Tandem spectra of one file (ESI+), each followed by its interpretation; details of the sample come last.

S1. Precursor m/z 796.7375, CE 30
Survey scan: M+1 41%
171.0250 21
186.8740 23
523.4725 100 C33H63O4+
551.5028 51 C35H67O4+
570.6826 23
Call: triacylglycerol; TG 46:0; C49H94O6; [M+NH4]+. Retention 1262 s.

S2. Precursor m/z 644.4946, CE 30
88.1121 30
89.0596 100 C4H9O2+
133.0858 78 C6H13O3+
136.0335 14
177.1144 16 C11H15NO+•
242.8912 16
546.4947 16
552.8043 15
Call: Ion formula C32H70NO11+; adduct and structure open. Class: Organooxygen compounds. Confidence 0.99. Retention 1262 s.

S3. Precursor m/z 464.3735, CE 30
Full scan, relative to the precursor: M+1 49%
54.8957 11
74.0962 100 C4H12N+
88.1119 51 C5H14N+
102.1277 30 C6H16N+
234.7659 11
242.2205 10
Call: Ion formula C28H50NO4+; adduct and structure open. Confidence 0.98. Retention 1262 s.

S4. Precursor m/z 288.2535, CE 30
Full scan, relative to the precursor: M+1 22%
88.0757 47 C4H10NO+
106.0861 100 C4H12NO2+ (C12H22O lost)
110.0717 9
203.7962 10
227.2012 24
288.2541 20 C16H34NO3+ (precursor)
Call: [M+H]+ of C16H33NO3: Lauryl diethanolamide, CCCCCCCCCCCC(=O)N(CCO)CCO, or an isomer much like it. Class: Fatty Acyls. Confidence 0.99. Retention 1266 s.
Candidates for C16H33NO3 [M+H]+, with the chance of each: 0.16 Lauryl diethanolamide, CCCCCCCCCCCC(=O)N(CCO)CCO; 0.84 other

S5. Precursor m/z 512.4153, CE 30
88.1118 24
89.0594 95 C4H9O2+
133.0859 100 C6H13O3+
171.8205 14
177.1126 19 C8H17O4+
222.1911 14
256.2636 16 C16H34NO+
327.2012 34 C14H31O8+ (C12H27N lost)
Call: Ion formula C26H58NO8+; adduct and structure open. Class: Organooxygen compounds. Confidence 0.99. Retention 1263 s.

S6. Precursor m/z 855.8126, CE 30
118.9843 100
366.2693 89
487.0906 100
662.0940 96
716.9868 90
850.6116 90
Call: No confident match or formula. Retention 1265 s.

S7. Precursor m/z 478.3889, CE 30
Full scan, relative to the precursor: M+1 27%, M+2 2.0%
88.1119 100 C5H14N+
107.8989 1
Call: Ion formula C29H52NO4+; adduct and structure open. Class: Steroids and steroid derivatives. Confidence 0.91. Retention 1264 s.

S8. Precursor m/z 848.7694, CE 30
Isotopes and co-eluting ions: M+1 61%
93.0696 2
95.0854 17 C7H11+
97.1010 8 C7H13+
107.0854 3
109.1011 11 C8H13+
111.0804 2
111.1166 4
121.1010 8 C9H13+
123.1166 6 C9H15+
125.1323 1
135.1167 9 C10H15+
137.1322 4
149.1324 4 C11H17+
151.1478 3
163.1479 2
165.1638 1
177.1637 1
211.2059 1
233.2266 5 C17H29+
239.2370 4
251.2365 5 C17H31O+
279.2673 1
313.2742 2
325.2740 3
535.4726 12 C34H63O4+
536.4767 1
547.4735 2
563.5034 100 C36H67O4+
564.5063 8
575.5034 45 C37H67O4+
576.5032 4
589.5192 1
591.5330 4 C38H71O4+
603.5345 10 C39H71O4+
Call: triacylglycerol; TG 50:2; C53H98O6; [M+NH4]+. Retention 1264 s.

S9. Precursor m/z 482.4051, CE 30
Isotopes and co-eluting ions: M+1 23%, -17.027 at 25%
88.1119 17
89.0596 100
133.0858 100
177.1124 27
283.1756 61 C12H27O7+ (C13H29N lost)
299.0360 12
327.2651 13
Call: C25H56NO7+; most likely C25H52O7 as [M+NH4]+. No structure assigned. Confidence 0.93. Retention 1266 s.
Candidates for C25H52O7 [M+NH4]+, with the chance of each: 0.28 CCCCCCCCCCCCCOCCOCCOCCOCCOCCOCCO; 0.06 CCCCCCCCCCCC(C)OCCOCCOCCOCCOCCOCCO (in silico); 0.66 other

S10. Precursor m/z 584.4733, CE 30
88.1119 21
89.0593 100 C4H9O2+
102.1276 21
133.0857 78 C6H13O3+
177.1125 34 C8H17O4+
371.2263 27 C16H35O9+
Call: Ion formula C30H66NO9+; adduct and structure open. Class: Organooxygen compounds. Confidence 0.97. Retention 1262 s.

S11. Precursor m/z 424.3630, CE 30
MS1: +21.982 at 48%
55.0152 40
74.9565 43
88.1120 100
89.0596 88
128.9146 42
133.0862 54
239.1490 100 C10H23O6+ (C12H27N lost)
Call: Ion formula C22H50NO6+; adduct and structure open. Class: Organooxygen compounds. Confidence 0.99. Retention 1263 s.

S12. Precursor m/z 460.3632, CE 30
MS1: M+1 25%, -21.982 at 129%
88.1119 92
102.1275 75
119.0856 37 C9H11+
159.0654 100 C7H11O4+
383.3148 56 C23H43O4+ (C2H7NO2 lost)
427.1015 23
449.6597 22
Call: Ion formula C25H50NO6+; adduct and structure open. Confidence 0.96. Retention 1263 s.

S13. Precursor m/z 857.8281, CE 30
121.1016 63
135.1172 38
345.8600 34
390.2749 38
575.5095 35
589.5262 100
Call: Not annotated. Retention 1265 s.

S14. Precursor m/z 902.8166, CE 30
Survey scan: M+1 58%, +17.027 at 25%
95.0855 65 C7H11+
100.9509 33
109.1013 35 C8H13+
123.1173 38 C9H15+
135.1159 47 C10H15+
193.0650 35 C14H9O+
198.2086 34
459.9370 38
589.5151 73
590.5134 87 C37H68NO4+
605.5463 62
606.5474 86
607.5521 36
617.5377 68 C39H71NO4+•
618.5450 100 C39H72NO4+
619.5479 45
742.5088 38
Call: Ion formula C57H108NO6+; adduct and structure open. Class: Glycerolipids. Confidence 0.98. Retention 1263 s.

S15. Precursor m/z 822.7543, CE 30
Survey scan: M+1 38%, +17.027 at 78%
95.0855 42 C7H11+
109.1009 26 C8H13+
239.2382 28
395.4727 17
422.0726 17
447.8016 16
469.3696 19
535.4741 33
537.4882 100 C34H65O4+
549.4913 74
563.5041 82 C36H67O4+
577.5207 39
798.6245 16
Call: Level 3: TG 48:1 | C51H96O6 | [M+NH4]+. Retention 1264 s.

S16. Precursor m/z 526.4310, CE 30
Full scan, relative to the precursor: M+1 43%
88.1120 12
89.0595 90
102.1276 9
132.9619 8
133.0857 100
177.1131 27
184.0390 7
239.1484 7 C10H23O6+
327.2010 37 C14H31O8+ (C13H29N lost)
348.2585 7
Call: C27H60NO8+; most likely C27H56O8 as [M+NH4]+. No structure assigned. Class: Organooxygen compounds. Confidence 0.97. Retention 1263 s.
Candidates for C27H56O8 [M+NH4]+, with the chance of each: 0.19 CCCCCCCCCCCCCOCCOCCOCCOCCOCCOCCOCCO; 0.10 CCCCCCCCCCCC(C)OCCOCCOCCOCCOCCOCCOCCO (in silico); 0.71 other

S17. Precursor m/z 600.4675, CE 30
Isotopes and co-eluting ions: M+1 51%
72.9711 14
88.1123 20
89.0594 100 C4H9O2+
102.1276 17
133.0854 86 C6H13O3+
177.1117 20 C8H17O4+
420.2798 13
424.8248 12
Call: Ion formula C30H66NO10+; adduct and structure open. Class: Organooxygen compounds. Confidence 0.99. Retention 1262 s.

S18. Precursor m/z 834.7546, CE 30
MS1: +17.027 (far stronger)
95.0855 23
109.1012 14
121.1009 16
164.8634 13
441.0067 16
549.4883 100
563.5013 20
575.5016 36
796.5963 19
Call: Not annotated. Retention 1263 s.

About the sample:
Species: Caenorhabditis elegans
Mass spectrometer: Thermo Orbitrap ID-X Tribrid
Run details: genotype: osm-8(dr170) mutant; time: day 1 adult; material: whole worms (day 1 adults); medium: NGM plates with OP50, 51 mM NaCl; method: positive mode lipidomics, C18; sample source: C.Elegans tissue
Study: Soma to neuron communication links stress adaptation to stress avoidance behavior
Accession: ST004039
